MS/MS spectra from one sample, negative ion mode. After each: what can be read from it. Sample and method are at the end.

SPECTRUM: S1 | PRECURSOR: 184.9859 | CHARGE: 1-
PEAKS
78.9592 (100) [O3P-]
96.9697 (76) [H2O4P- loss of C3H4O3]
105.9601 (5)
119.9047 (5)
Interpretation: Likely formula C3H7O7P ([M-H]-, ion C3H6O7P-). It comes off at 14.4 min. CE 77.
Ranked candidates for C3H7O7P [M-H]-: 0.28 3-phosphoglyceric acid, O=C(O)C(O)COP(=O)(O)O; 0.20 2-phosphoglyceric acid, O=C(O)C(CO)OP(=O)(O)O; 0.08 phosphono 2,3-dihydroxypropanoate, O=C(OP(=O)(O)O)C(O)CO; 0.44 something else

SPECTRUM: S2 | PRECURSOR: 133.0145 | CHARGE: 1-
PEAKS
115.0039 (100) [C4H3O4- loss of H2O]
133.0146 (53) [C4H5O5- (precursor)]
71.0140 (47) [C3H3O2- loss of CH2O3]
72.9933 (11) [C2HO3- loss of C2H4O2]
43.0190 (9) [C2H3O- loss of C2H2O4]
89.0247 (7) [C3H5O3- loss of CO2]
Interpretation: Putatively Malic acid (C4H6O5, [M-H]-): O=C(O)CC(O)C(=O)O. (Organic acids and derivatives > Hydroxy acids and derivatives). It comes off at 14.4 min. CE 77.

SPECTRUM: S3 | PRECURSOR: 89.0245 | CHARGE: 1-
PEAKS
89.0246 (100) [C3H5O3- (precursor)]
43.0191 (32) [C2H3O- loss of CH2O2]
41.0033 (9) [C2HO- loss of CH4O2]
85.0368 (7)
Interpretation: Composition C3H5O3-; not identified further. It comes off at 14.4 min. CE 77.

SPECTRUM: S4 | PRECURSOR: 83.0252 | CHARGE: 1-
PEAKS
83.0253 (100) [C3H3N2O- (precursor)]
41.0146 (43)
41.9987 (8) [CNO- loss of C2H3N]
68.0021 (7) [C2N2O-•]
40.0068 (6)
52.0330 (5)
Interpretation: Likely formula C3H4N2O ([M-H]-, ion C3H3N2O-). It comes off at 14.3 min. CE 77.
Ranked candidates for C3H4N2O [M-H]-: 0.43 N-cyanoacetamide, CC(=O)NC#N; 0.57 something else

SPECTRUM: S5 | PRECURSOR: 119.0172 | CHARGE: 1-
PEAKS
119.0172 (100) [C4H7O2S- (precursor)]
76.9702 (57) [CHO2S- loss of C3H6]
59.9675 (9)
60.9754 (8) [CHOS- loss of C3H6O]
101.0067 (7) [C4H5OS- loss of H2O]
94.9809 (5)
101.9088 (4)
87.9650 (4)
Interpretation: Best ion formula, uncertain: C4H7O2S-. Likely class: Sulfonyls. It comes off at 14.4 min. CE 77.

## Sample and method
MS platform: Thermo Orbitrap Exploris 240
Sample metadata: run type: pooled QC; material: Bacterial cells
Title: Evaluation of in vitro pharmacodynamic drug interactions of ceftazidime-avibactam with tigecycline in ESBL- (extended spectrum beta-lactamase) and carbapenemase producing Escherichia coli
